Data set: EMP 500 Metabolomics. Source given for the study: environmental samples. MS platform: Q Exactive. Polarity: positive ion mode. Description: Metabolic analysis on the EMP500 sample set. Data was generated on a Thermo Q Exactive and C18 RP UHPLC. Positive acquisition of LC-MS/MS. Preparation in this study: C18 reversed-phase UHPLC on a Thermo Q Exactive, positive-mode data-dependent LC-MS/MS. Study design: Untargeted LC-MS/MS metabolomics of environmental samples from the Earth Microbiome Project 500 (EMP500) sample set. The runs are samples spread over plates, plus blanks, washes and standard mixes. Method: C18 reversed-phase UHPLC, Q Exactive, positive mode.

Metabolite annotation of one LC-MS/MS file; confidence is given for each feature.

spec = Spectrum(SpectrumId="F1", SelectedIonMz=295.0704, RetentionTimeS=194, Charge="1+", productMz=np.array([193.0760, 221.0709, 222.0745, 249.0656, 250.0690, 266.0683, 267.0721, 281.0551, 282.0583, 295.0705]), ab=np.array([47, 294, 17, 1000, 68, 168, 64, 415, 30, 773]), ann=["C13H9N2+", "C14H9N2O+ (C2H2O3 lost)", "", "C15H9N2O2+ (CH2O2 lost)", "", "C15H10N2O3+•", "", "C15H9N2O4+ (CH2 lost)", "", "C16H11N2O4+ (precursor)"])
Annotation: Ion formula C16H11N2O4+; adduct and structure open.

spec = Spectrum(SpectrumId="F2", SelectedIonMz=390.3001, RetentionTimeS=194, Charge="1+", productMz=np.array([121.1010, 147.1170, 149.0234, 161.1325, 199.1478, 201.1635, 215.1796, 309.2569, 319.2414, 327.2678, 337.2520, 355.2631, 373.2736, 390.3008]), ab=np.array([132, 224, 504, 250, 149, 133, 226, 521, 143, 744, 417, 1000, 582, 551]), ann=["C9H13+", "C11H15+", "C8H5O3+", "C12H17+", "C15H19+", "C15H21+", "C16H23+", "C23H33+ (CH7NO3 lost)", "C24H31+ (H9NO3 lost)", "C23H35O+ (CH5NO2 lost)", "C24H33O+ (2 H2O + NH3 lost)", "C24H35O2+ (H2O + NH3 lost)", "C24H37O3+ (NH3 lost)", "C24H40NO3+ (precursor)"])
Annotation: Ion formula C24H40NO3+; adduct and structure open.

spec = Spectrum(SpectrumId="F3", SelectedIonMz=406.3315, RetentionTimeS=204, Charge="1+", productMz=np.array([114.0914, 121.1011, 128.1072, 135.1170, 147.1171, 161.1320, 215.1796, 221.1146, 262.2156, 339.2684, 353.2468, 370.3107, 371.3141, 388.3214]), ab=np.array([290, 119, 117, 202, 142, 117, 128, 198, 146, 199, 129, 980, 145, 1000]), ann=["C6H12NO+", "C9H13+", "C7H14NO+", "C10H15+", "C11H15+", "C12H17+", "C16H23+", "", "", "C24H35O+ (CH9NO2 lost)", "", "C25H40NO+ (2 H2O lost)", "", "C25H42NO2+ (H2O lost)"])
Annotation: Level 3: related to the [M+H]+ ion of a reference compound, CC(CCC(=O)N1CCOCC1)C1CCC2C3CCC4CC(O)CCC4(C)C3CC(O)C12C, with -C3H4O (-56.0262 Da). Likely C25H43NO3, observed as [M+H]+. The formula is firmer than the structure.

spec = Spectrum(SpectrumId="F4", SelectedIonMz=239.1487, RetentionTimeS=206, Charge="1+", productMz=np.array([73.0287, 81.0701, 87.0442, 89.0598, 123.0803, 133.0860, 137.0960, 175.1487, 177.1122, 185.1324, 195.1230, 203.1433, 221.1535, 239.1465]), ab=np.array([149, 55, 45, 1000, 68, 369, 51, 50, 41, 54, 104, 94, 100, 45]), ann=["C3H5O2+", "C6H9+", "C4H7O2+", "C4H9O2+", "C8H11O+", "C6H13O3+", "C9H13O+", "", "C8H17O4+ (C2H6O2 lost)", "", "C8H19O5+ (C2H4O lost)", "", "", "C10H23O6+ (precursor)"])
Annotation: Ion formula C10H23O6+; adduct and structure open. Possibly formed in the source.

spec = Spectrum(SpectrumId="F5", SelectedIonMz=283.1746, RetentionTimeS=206, Charge="1+", productMz=np.array([69.0702, 73.0287, 81.0701, 87.0441, 89.0598, 95.0853, 101.0598, 109.1011, 121.1011, 133.0860, 177.1123, 195.1227, 239.1489, 283.1755]), ab=np.array([18, 144, 31, 91, 1000, 16, 17, 16, 17, 430, 77, 17, 163, 58]), ann=["", "", "", "C4H7O2+", "C4H9O2+ (piece *CCOCCO)", "", "", "", "", "C6H13O3+ (piece *CCOCCOCCO)", "C8H17O4+ (piece *CCOCCOCCOCCO)", "C8H19O5+ (piece *OCCOCCOCCOCCO)", "C10H23O6+ (C2H4O lost)", "C12H27O7+ (precursor)"])
Annotation: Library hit: Hexaethylene glycol; C12H26O7; [M+H]+; OCCOCCOCCOCCOCCOCCO.

spec = Spectrum(SpectrumId="F6", SelectedIonMz=321.2420, RetentionTimeS=210, Charge="1+", productMz=np.array([67.0546, 69.0702, 81.0701, 93.0699, 95.0855, 107.0854, 109.1012, 113.0960, 121.1015, 127.1117, 191.1430, 289.1367, 303.2314, 321.2419]), ab=np.array([139, 187, 116, 91, 853, 91, 1000, 626, 114, 139, 148, 160, 298, 620]), ann=["C5H7+", "C5H9+", "C6H9+", "C7H9+", "C7H11+", "C8H11+", "C8H13+", "C7H13O+", "C9H13+", "C8H15O+", "C13H19O+", "", "C20H31O2+ (H2O lost)", "C20H33O3+ (precursor)"])
Annotation: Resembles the [M+H-H2O]+ spectrum of FA 18:2;O (m/z 279.2319); the precursor differs by +C2H2O. Ion formula C20H33O3+. The formula is firmer than the structure.

spec = Spectrum(SpectrumId="F7", SelectedIonMz=391.2841, RetentionTimeS=212, Charge="1+", productMz=np.array([95.0855, 107.0855, 121.1012, 147.1168, 149.0234, 159.1168, 161.1325, 201.1637, 215.1796, 309.2571, 327.2679, 337.2520, 355.2634, 373.2740]), ab=np.array([161, 242, 221, 222, 644, 162, 161, 184, 757, 325, 1000, 190, 533, 394]), ann=["C7H11+", "C8H11+", "C9H13+", "C11H15+", "", "C12H15+", "C12H17+", "C15H21+", "C16H23+", "C23H33+ (CH6O4 lost)", "C23H35O+ (CH2O2 + H2O lost)", "C24H33O+ (3 H2O lost)", "C24H35O2+ (2 H2O lost)", "C24H37O3+ (H2O lost)"])
Annotation: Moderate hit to 12-Ketolithocholic acid, CC(CCC(=O)O)C1CCC2C3CCC4CC(O)CCC4(C)C3CC(=O)C12C; C24H38O4 as [M+H]+. The formula is firmer than the structure.

spec = Spectrum(SpectrumId="F8", SelectedIonMz=424.3056, RetentionTimeS=215, Charge="1+", productMz=np.array([67.0544, 81.0700, 91.0542, 95.0857, 147.1167, 243.1747, 317.2247, 325.2526, 335.2367, 353.2478, 354.2505, 371.2583, 372.2610, 389.2690]), ab=np.array([79, 80, 65, 70, 81, 75, 70, 162, 342, 797, 103, 1000, 133, 98]), ann=["C5H7+", "C6H9+", "", "C7H11+", "C11H15+", "", "", "", "C24H31O+ (H11NO4 lost)", "C24H33O2+ (H9NO3 lost)", "", "C24H35O3+ (2 H2O + NH3 lost)", "", ""])
Annotation: Tentative: 3-Dehydrocholic acid (C24H38O5, [M+NH4]+), CC(CCC(=O)O)C1CCC2C3C(O)CC4CC(=O)CCC4(C)C3CC(O)C12C, or a close isomer.
